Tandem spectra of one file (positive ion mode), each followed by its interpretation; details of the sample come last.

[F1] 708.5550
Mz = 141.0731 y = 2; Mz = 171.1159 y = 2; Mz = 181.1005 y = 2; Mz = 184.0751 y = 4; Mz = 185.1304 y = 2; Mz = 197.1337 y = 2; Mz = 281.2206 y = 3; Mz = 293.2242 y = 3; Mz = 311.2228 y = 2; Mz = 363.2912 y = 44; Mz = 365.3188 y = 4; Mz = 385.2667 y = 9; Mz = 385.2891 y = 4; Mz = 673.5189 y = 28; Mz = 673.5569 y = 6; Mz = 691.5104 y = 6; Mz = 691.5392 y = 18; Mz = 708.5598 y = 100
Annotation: Composition C45H74NO5+; not identified further. Likely class: Glycerolipids. It comes off at 438 s.
Peak assignments: 171.1159 C13H15+ | 181.1005 C14H13+ | 184.0751 C12H10NO+ | 197.1337 C15H17+ | 311.2228 C18H31O4+ | 363.2912 C23H39O3+ | 365.3188 C27H41+ | 385.2891 C29H37+ | 673.5189 C45H69O4+ (loss of H2O + NH3) | 708.5598 precursor

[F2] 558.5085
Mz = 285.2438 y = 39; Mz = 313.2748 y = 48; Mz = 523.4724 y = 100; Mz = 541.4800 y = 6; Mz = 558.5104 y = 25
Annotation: [M+NH4]+ of DG 14:0_16:0, C33H64O5 (rule-based lipid annotation). Branching and the place of the chain on the backbone are not determined. It comes off at 440 s.
Peak assignments: 285.2438 C17H33O3+ | 313.2748 C19H37O3+ | 523.4724 C33H63O4+ (loss of H2O + NH3) | 541.4800 C33H65O5+ (loss of NH3) | 558.5104 precursor

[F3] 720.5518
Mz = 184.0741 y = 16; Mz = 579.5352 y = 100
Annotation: Composition C39H79NO8P+; not identified further. Likely class: Glycerophospholipids. It comes off at 441 s.
Peak assignments: 184.0741 C5H15NO4P+ | 579.5352 C37H71O4+

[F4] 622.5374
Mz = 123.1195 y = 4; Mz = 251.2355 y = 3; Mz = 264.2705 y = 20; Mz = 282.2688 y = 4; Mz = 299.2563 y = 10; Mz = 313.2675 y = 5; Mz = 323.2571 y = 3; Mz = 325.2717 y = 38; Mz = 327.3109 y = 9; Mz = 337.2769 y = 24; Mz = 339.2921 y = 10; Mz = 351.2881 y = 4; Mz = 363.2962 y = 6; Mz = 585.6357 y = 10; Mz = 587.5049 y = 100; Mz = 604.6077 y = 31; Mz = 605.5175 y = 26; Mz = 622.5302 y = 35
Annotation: Composition C38H72NO5+; not identified further. Likely class: Glycerolipids. It comes off at 446 s.
Peak assignments: 264.2705 C18H34N+ | 337.2769 C24H35N+• | 587.5049 C38H67O4+ (loss of H2O + NH3) | 605.5175 C38H69O5+ (loss of NH3)

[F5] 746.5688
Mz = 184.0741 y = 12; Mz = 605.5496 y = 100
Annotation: Composition C41H81NO8P+; not identified further. Likely class: Glycerophospholipids. It comes off at 446 s.
Peak assignments: 184.0741 C5H15NO4P+ | 605.5496 C39H73O4+

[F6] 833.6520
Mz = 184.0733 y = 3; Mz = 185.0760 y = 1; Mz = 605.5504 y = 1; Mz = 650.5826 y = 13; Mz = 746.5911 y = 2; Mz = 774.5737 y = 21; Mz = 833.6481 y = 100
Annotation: Lipid SM 42:3;O2 (C47H91N2O6P, [M+Na]+); chains and positions are not fixed. It comes off at 447 s.
Peak assignments: 774.5737 C44H82NNaO6P+ (loss of C3H9N) | 833.6481 precursor

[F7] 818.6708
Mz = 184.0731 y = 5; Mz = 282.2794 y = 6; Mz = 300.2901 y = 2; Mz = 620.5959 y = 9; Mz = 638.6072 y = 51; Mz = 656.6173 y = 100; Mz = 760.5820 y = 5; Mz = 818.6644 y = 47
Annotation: Likely formula C46H91NO10 ([M+H]+, ion C46H92NO10+). Likely class: Sphingolipids. It comes off at 450 s.
Peak assignments: 282.2794 C18H36NO+ | 620.5959 C40H78NO3+ | 638.6072 C40H80NO4+ | 656.6173 C40H82NO5+ | 818.6644 precursor

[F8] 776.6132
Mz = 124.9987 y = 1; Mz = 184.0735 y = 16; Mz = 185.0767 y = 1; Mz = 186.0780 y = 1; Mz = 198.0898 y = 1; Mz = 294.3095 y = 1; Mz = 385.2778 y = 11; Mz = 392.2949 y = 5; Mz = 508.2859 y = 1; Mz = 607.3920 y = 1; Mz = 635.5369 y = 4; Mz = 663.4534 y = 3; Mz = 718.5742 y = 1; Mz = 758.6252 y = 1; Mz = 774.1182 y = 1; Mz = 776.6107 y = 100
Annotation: Lipid: PC 35:0 (C43H86NO8P, [M+H]+). It comes off at 457 s.
Peak assignments: 184.0735 C5H15NO4P+ | 198.0898 C6H17NO4P+ | 635.5369 C36H76O6P+ | 718.5742 C40H81NO7P+ (loss of C3H6O) | 776.6107 precursor

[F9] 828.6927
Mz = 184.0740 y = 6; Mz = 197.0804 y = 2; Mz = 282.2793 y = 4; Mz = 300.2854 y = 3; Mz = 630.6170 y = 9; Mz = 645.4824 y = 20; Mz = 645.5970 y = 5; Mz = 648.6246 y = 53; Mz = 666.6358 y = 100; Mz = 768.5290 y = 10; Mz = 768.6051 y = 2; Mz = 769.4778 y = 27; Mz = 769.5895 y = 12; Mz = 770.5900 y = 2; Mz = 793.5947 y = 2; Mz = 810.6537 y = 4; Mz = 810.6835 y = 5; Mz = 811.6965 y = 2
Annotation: Lipid HexCer 42:1;O3 (C48H93NO9, [M+H]+); chains and positions are not fixed. It comes off at 460 s.
Peak assignments: 630.6170 C42H80NO2+ | 648.6246 C46H80O+• | 666.6358 C42H84NO4+ | 810.6835 C48H92NO8+ (loss of H2O)

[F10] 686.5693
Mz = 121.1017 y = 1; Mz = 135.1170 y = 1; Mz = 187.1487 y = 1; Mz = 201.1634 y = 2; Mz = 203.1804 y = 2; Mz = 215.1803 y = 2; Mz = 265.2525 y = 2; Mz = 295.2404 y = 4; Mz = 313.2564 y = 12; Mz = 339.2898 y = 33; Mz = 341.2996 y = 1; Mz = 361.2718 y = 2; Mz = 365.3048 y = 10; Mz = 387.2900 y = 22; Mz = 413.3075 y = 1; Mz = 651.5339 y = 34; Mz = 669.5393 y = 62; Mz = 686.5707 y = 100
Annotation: Lipid: DG 18:1_22:5 (C43H72O5, [M+NH4]+). It comes off at 461 s.
Peak assignments: 295.2404 C22H31+ | 339.2898 C21H39O3+ | 365.3048 C23H41O3+ | 387.2900 C25H39O3+ | 651.5339 C43H71O4+ (loss of H2O + NH3) | 686.5707 precursor

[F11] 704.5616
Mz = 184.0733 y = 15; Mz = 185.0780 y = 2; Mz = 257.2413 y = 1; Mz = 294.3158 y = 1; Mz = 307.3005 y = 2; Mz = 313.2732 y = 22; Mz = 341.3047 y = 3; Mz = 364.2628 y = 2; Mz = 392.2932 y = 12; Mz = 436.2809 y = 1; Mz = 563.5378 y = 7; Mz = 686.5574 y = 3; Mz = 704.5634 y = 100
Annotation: Composition C39H79NO7P+; not identified further. It comes off at 462 s.
Peak assignments: 184.0733 C5H15NO4P+ | 294.3158 C20H40N+ | 307.3005 C21H39O+ | 313.2732 C19H37O3+ | 341.3047 C21H41O3+ | 392.2932 C20H43NO4P+ | 436.2809 C21H43NO6P+ | 563.5378 C37H71O3+ | 704.5634 precursor

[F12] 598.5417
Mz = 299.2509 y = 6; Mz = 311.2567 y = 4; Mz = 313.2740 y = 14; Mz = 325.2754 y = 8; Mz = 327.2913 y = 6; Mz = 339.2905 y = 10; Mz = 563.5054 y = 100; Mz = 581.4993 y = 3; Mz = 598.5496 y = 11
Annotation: Likely formula C36H68O5 ([M+NH4]+, ion C36H72NO5+). Likely class: Glycerolipids. It comes off at 464 s.
Peak assignments: 311.2567 C19H35O3+ | 313.2740 C19H37O3+ | 325.2754 C20H37O3+ | 327.2913 C20H39O3+ | 339.2905 C21H39O3+ | 563.5054 C36H67O4+ (loss of H2O + NH3)

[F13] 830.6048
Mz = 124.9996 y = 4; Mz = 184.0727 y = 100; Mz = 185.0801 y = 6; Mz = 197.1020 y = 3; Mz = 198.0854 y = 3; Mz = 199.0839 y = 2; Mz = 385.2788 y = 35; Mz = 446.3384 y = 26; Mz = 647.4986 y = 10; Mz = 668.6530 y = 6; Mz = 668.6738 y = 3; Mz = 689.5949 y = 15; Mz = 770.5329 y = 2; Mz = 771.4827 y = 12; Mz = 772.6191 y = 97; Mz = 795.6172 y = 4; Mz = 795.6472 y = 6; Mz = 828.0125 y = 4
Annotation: Composition C49H85NO7P+; not identified further. It comes off at 467 s.
Peak assignments: 184.0727 C5H15NO4P+ | 185.0801 C9H13O4+ | 385.2788 C28H35N+• | 446.3384 C24H49NO4P+ | 647.4986 C36H72O7P+

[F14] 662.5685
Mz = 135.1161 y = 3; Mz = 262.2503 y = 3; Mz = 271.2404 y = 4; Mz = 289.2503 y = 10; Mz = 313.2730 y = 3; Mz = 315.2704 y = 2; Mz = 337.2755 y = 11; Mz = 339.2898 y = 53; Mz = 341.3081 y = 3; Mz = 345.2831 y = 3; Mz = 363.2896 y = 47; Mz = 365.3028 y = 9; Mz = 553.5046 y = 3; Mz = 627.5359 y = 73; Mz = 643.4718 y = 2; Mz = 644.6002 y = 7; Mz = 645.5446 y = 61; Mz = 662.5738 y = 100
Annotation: Fragments are those of a diacylglycerol. Mass fits DG 18:1_20:3, C41H72O5, as [M+NH4]+. It comes off at 469 s.
Peak assignments: 135.1161 C10H15+ | 313.2730 C19H37O3+ | 337.2755 C21H37O3+ | 339.2898 C21H39O3+ | 363.2896 C23H39O3+ | 627.5359 C41H71O4+ (loss of H2O + NH3) | 645.5446 C41H73O5+ (loss of NH3) | 662.5738 precursor

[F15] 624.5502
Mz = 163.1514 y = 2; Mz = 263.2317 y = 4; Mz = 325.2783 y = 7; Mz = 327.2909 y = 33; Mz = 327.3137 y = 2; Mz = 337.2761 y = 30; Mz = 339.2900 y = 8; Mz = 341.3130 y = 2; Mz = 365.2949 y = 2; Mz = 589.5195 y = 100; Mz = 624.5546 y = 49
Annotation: Composition C38H74NO5+; not identified further. It comes off at 471 s.
Peak assignments: 327.2909 C20H39O3+ | 339.2900 C21H39O3+ | 589.5195 C38H69O4+ (loss of H2O + NH3) | 624.5546 precursor

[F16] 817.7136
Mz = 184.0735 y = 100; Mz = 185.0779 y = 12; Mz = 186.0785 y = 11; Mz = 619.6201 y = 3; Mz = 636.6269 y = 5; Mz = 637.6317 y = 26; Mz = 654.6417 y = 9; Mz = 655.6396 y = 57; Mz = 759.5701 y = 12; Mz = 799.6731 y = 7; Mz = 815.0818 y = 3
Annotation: Fragments are those of a sphingomyelin. Mass fits SM 42:0;O2, C47H97N2O6P, as [M+H]+. It comes off at 472 s.
Peak assignments: 184.0735 C5H15NO4P+ | 636.6269 C41H82NO3+ | 637.6317 C45H81O+

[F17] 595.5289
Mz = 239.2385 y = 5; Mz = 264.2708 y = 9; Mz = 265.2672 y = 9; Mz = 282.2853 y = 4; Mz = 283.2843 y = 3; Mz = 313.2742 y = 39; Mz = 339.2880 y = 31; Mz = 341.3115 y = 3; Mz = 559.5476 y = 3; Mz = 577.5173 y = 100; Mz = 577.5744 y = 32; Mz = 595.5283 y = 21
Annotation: Likely formula C37H70O5 ([M+H]+, ion C37H71O5+). Likely class: Glycerolipids. It comes off at 479 s.
Peak assignments: 239.2385 C16H31O+ | 313.2742 C19H37O3+ | 339.2880 C21H39O3+ | 577.5173 C37H69O4+ (loss of H2O) | 595.5283 precursor

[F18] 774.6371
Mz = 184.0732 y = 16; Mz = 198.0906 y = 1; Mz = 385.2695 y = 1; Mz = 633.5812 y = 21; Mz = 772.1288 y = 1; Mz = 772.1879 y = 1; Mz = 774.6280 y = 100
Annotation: ether phosphatidylcholine; PC O-36:1; C44H88NO7P; [M+H]+. It comes off at 480 s.
Peak assignments: 184.0732 C5H15NO4P+ | 385.2695 C18H42O6P+ | 633.5812 C41H77O4+

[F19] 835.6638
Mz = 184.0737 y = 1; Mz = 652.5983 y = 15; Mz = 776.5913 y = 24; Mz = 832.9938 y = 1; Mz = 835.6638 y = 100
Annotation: Lipid SM 42:2;O2 (C47H93N2O6P, [M+Na]+); chains and positions are not fixed. It comes off at 480 s.
Peak assignments: 776.5913 C44H84NNaO6P+ (loss of C3H9N) | 835.6638 precursor

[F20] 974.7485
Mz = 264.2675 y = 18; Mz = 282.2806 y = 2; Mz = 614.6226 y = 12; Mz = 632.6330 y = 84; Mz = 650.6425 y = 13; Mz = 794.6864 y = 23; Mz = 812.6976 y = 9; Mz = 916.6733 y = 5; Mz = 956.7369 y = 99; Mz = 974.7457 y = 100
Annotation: Likely formula C54H103NO13 ([M+H]+, ion C54H104NO13+). Likely class: Sphingolipids. It comes off at 486 s.
Peak assignments: 264.2675 C18H34N+ | 614.6226 C42H80NO+ | 632.6330 C42H82NO2+ | 650.6425 C42H84NO3+ | 794.6864 C48H92NO7+ | 812.6976 C48H94NO8+ | 916.6733 C50H94NO13+ (loss of C4H10) | 956.7369 C54H102NO12+ (loss of H2O) | 974.7457 precursor

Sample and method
Run details: run type: pooled QC
Project: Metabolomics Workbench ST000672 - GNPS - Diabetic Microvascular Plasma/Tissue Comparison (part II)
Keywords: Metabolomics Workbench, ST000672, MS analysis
